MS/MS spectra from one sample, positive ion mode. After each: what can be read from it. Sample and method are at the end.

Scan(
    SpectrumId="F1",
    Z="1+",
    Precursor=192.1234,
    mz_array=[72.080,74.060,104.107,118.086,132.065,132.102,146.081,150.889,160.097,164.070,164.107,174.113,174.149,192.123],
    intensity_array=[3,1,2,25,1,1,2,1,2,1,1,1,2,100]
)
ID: Likely formula C8H17NO4 ([M+H]+, ion C8H18NO4+). It comes off at 0.6 min.

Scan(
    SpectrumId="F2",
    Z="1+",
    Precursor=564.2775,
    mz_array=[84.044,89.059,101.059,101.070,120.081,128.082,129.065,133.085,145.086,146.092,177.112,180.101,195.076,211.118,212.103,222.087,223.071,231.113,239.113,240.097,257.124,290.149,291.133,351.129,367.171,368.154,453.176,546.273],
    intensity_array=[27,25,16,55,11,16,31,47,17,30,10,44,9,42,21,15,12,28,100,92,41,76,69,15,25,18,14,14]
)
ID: Likely formula C25H37N7O8 ([M+H]+, ion C25H38N7O8+). Class: Polypeptides. It comes off at 3.3 min.
Possible structures for C25H37N7O8 [M+H]+ (probability): COC(=O)C(Cc1ccccc1)NC(=O)C(CCC(N)=O)NC(=O)C(CCC(N)=O)NC(=O)C(N)CCC(N)=O (in silico) (0.21) | none of these (0.79)

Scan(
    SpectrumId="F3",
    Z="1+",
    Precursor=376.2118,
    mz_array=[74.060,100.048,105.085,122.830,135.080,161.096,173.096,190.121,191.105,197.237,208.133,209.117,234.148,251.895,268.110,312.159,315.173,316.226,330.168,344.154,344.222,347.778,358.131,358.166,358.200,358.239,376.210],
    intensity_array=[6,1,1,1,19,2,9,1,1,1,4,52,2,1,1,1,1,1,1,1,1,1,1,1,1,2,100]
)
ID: Likely formula C21H29NO5 ([M+H]+, ion C21H30NO5+). It comes off at 4.7 min.
Possible structures for C21H29NO5 [M+H]+ (probability): CC(C)(c1ccc(OCC(O)CN)cc1)c1ccc(OCC(O)CO)cc1 (0.34) | none of these (0.66)

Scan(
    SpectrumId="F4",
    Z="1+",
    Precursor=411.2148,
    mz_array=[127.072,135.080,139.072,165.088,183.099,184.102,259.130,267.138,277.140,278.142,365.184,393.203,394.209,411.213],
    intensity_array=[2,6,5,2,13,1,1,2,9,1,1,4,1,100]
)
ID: Likely formula C21H26N6O3 ([M+H]+, ion C21H27N6O3+). It comes off at 5.3 min.
Possible structures for C21H26N6O3 [M+H]+ (probability): CC(C)(c1ccc(O)cc1)c1ccc(OCC(O)CNc2nc(N)nc(N)n2)cc1 (in silico) (0.21) | none of these (0.79)

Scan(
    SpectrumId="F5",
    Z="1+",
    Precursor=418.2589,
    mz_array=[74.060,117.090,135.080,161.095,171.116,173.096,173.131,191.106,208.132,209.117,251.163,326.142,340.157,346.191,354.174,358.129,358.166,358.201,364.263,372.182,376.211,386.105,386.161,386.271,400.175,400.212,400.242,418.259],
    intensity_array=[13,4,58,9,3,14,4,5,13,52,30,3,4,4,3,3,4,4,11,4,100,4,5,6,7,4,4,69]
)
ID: Likely formula C24H35NO5 ([M+H]+, ion C24H36NO5+). Class: Benzene and substituted derivatives. It comes off at 6.3 min.
Possible structures for C24H35NO5 [M+H]+ (probability): CC(C)OCC(O)COc1ccc(C(C)(C)c2ccc(OCC(O)CN)cc2)cc1 (in silico) (0.14) | none of these (0.86)

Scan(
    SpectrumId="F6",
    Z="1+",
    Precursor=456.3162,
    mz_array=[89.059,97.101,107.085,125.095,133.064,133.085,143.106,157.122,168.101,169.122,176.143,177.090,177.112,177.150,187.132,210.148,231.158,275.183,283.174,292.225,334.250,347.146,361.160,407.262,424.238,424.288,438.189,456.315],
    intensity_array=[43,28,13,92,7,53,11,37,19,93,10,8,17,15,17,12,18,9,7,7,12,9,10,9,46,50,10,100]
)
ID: Composition C21H46NO9+; not identified further. It comes off at 6.8 min.

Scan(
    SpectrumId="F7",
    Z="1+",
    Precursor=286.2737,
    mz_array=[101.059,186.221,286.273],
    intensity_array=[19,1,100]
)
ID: Composition C17H36NO2+; not identified further. It comes off at 7.3 min.

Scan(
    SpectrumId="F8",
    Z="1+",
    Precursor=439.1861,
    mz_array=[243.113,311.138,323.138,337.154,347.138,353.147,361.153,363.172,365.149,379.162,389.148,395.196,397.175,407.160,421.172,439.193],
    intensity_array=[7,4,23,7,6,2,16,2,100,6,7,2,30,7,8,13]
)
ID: Likely formula C24H26N2O6 ([M+H]+, ion C24H27N2O6+). It comes off at 7.4 min.

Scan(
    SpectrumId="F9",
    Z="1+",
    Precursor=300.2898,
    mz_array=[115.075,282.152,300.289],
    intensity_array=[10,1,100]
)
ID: Composition C18H38NO2+; not identified further. It comes off at 7.6 min.

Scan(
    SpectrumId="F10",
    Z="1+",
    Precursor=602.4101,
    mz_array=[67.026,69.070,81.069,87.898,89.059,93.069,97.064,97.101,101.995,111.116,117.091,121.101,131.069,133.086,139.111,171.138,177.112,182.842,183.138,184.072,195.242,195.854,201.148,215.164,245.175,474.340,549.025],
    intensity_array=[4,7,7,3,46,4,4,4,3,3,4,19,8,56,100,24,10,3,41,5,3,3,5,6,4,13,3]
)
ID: Likely formula C28H56O12 ([M+NH4]+, ion C28H60NO12+). It comes off at 7.6 min.

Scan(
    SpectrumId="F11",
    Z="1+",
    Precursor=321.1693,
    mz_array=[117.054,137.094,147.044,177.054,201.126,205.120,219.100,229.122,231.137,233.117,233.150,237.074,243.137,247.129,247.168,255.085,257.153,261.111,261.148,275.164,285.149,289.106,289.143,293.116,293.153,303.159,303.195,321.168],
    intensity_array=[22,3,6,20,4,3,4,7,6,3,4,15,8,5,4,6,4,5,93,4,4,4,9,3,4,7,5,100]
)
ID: Likely formula C18H24O5 ([M+H]+, ion C18H25O5+). It comes off at 7.7 min.

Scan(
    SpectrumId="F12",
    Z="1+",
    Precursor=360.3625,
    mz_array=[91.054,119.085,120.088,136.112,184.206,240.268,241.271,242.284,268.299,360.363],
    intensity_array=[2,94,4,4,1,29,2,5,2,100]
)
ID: Composition C25H46N+; not identified further. It comes off at 9.6 min.

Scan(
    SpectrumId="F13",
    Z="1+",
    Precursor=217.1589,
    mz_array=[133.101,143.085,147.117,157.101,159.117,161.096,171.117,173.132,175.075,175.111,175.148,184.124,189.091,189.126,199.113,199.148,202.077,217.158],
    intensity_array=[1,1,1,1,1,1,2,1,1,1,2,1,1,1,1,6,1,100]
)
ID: Composition C15H21O+; not identified further. It comes off at 9.7 min.

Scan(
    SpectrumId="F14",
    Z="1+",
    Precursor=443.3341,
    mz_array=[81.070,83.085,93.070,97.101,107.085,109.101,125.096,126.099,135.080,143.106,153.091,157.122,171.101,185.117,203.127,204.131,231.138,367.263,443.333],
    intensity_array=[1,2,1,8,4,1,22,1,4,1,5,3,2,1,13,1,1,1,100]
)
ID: Likely formula C23H48O6 ([M+Na]+, ion C23H48NaO6+). This ion alone may not settle the call. It comes off at 10.2 min.

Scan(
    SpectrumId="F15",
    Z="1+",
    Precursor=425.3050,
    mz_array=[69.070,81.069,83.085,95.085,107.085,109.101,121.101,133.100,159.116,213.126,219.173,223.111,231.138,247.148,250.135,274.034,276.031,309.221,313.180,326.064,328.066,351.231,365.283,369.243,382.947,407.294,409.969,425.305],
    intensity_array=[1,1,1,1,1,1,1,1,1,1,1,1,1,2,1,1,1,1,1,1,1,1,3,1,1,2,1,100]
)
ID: Composition C28H41O3+; not identified further. It comes off at 10.3 min.

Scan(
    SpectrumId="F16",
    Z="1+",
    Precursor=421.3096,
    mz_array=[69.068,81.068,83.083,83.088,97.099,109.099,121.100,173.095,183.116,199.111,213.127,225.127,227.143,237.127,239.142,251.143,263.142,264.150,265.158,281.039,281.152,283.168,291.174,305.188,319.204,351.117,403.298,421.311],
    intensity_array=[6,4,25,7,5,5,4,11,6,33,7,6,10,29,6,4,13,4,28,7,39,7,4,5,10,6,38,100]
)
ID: Composition C29H41O2+; not identified further. It comes off at 10.8 min.

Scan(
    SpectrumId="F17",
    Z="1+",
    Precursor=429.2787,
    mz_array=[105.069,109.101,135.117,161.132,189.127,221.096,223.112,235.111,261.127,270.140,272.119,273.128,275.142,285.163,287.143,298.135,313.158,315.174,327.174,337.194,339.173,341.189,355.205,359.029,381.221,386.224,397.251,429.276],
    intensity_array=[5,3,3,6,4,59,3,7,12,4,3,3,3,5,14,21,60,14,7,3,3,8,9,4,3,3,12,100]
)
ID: Precursor ion composition C30H37O2+; no structure assigned. It comes off at 11.0 min.

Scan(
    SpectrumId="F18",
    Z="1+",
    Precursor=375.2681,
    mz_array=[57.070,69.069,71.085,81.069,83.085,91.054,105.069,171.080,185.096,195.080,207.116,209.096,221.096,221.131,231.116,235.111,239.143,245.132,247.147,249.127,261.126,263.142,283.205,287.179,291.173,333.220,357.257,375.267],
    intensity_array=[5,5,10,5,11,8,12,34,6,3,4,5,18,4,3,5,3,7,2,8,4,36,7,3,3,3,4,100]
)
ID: Tentative composition C27H35O+. It comes off at 11.2 min.

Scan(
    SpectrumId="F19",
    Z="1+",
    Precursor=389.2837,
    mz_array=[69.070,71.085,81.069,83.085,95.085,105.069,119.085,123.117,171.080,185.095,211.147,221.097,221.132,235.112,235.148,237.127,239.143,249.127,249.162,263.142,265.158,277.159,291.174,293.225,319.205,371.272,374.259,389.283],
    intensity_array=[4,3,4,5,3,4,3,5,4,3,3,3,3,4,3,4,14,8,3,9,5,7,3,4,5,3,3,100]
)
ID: Tentative composition C28H37O+. It comes off at 11.4 min.

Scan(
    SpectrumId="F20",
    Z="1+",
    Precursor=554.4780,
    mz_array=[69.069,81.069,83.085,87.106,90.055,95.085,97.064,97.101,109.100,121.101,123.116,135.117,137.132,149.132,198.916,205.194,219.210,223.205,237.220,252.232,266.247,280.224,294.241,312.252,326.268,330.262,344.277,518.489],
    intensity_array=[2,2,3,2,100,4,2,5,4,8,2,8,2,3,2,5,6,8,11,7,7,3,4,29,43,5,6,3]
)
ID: Composition C33H64NO5+; not identified further. It comes off at 13.3 min.

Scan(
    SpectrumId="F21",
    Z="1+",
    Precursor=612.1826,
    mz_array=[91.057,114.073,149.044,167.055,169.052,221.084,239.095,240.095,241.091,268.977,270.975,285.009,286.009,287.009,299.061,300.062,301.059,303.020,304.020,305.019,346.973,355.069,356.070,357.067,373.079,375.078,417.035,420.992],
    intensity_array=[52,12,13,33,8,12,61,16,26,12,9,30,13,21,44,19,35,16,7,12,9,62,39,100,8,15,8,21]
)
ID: No annotation. It comes off at 13.7 min.

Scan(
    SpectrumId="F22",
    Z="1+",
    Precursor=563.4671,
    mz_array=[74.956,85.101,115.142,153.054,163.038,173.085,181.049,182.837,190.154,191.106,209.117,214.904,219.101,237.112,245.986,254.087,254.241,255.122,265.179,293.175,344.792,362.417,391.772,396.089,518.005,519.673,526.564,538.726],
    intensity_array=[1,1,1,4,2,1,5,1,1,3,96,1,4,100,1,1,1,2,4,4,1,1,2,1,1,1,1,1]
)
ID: Composition C35H63O5+; not identified further. It comes off at 13.9 min.

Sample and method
Source given for the study: environmental samples
Mass spectrometer: LTQ Orbitrap Elite
Run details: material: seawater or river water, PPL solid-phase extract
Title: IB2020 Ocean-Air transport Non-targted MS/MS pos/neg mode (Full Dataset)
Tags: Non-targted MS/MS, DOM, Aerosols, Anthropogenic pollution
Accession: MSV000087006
